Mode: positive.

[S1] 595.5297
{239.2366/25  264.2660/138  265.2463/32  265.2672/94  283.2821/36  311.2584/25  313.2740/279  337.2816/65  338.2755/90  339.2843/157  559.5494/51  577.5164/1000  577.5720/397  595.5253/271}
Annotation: Likely formula C37H70O5 ([M+H]+, ion C37H71O5+). RT = 479 s.
Annotated peaks: 595.5253 C37H71O5+ (precursor); 577.5164 C37H69O4+ (H2O lost); 313.2740 C19H37O3+

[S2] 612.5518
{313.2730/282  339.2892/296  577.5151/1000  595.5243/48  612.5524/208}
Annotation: Lipid: DG 16:0_18:1 (C37H70O5, [M+NH4]+). RT = 480 s.
Annotated peaks: 612.5524 C37H74NO5+ (precursor); 577.5151 C37H69O4+ (H2O + NH3 lost); 339.2892 C21H39O3+; 313.2730 C19H37O3+

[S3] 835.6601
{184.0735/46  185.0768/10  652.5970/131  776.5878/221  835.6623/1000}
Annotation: [M+Na]+ of SM 42:2;O2, C47H93N2O6P. RT = 481 s.
Annotated peaks: 835.6623 C47H93N2NaO6P+ (precursor); 776.5878 C44H84NNaO6P+ (C3H9N lost)

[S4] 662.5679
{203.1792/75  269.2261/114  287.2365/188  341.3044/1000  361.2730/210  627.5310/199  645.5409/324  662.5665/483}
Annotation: Head-group and chain ions give diacylglycerol: DG 18:0_20:4, C41H72O5, [M+NH4]+. RT = 482 s.
Annotated peaks: 662.5665 C41H76NO5+ (precursor); 645.5409 C41H73O5+ (NH3 lost); 627.5310 C41H71O4+ (H2O + NH3 lost); 361.2730 C23H37O3+; 341.3044 C21H41O3+; 287.2365 C20H31O+; 269.2261 C20H29+; 203.1792 C15H23+

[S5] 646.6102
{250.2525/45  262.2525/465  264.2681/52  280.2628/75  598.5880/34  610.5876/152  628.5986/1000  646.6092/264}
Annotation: Likely formula C42H79NO3 ([M+H]+, ion C42H80NO3+). RT = 487 s.
Annotated peaks: 646.6092 C42H80NO3+ (precursor); 628.5986 C42H78NO2+ (H2O lost); 610.5876 C42H76NO+ (2 H2O lost); 280.2628 C18H34NO+; 264.2681 C18H34N+; 262.2525 C18H32N+; 250.2525 C17H32N+

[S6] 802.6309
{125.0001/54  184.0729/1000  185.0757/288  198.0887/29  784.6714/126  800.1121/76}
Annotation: phosphatidylcholine; PC 37:1; C45H88NO8P; [M+H]+. RT = 488 s.
Annotated peaks: 125.0001 C2H6O4P+

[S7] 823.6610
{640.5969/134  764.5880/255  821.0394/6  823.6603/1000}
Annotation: Likely formula C46H93N2O6P ([M+Na]+, ion C46H93N2NaO6P+). RT = 491 s.
Annotated peaks: 823.6603 C46H93N2NaO6P+ (precursor); 764.5880 C43H84NNaO6P+ (C3H9N lost)

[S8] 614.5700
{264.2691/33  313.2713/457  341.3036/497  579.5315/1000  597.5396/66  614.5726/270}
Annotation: diacylglycerol; DG 16:0_18:0; C37H72O5; [M+NH4]+. RT = 497 s.
Annotated peaks: 614.5726 C37H76NO5+ (precursor); 579.5315 C37H71O4+ (H2O + NH3 lost); 341.3036 C21H41O3+

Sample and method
Sample origin: Mus musculus
Run details: genotype: db/m; material: kidney; enos background: +/+; health: control
Study: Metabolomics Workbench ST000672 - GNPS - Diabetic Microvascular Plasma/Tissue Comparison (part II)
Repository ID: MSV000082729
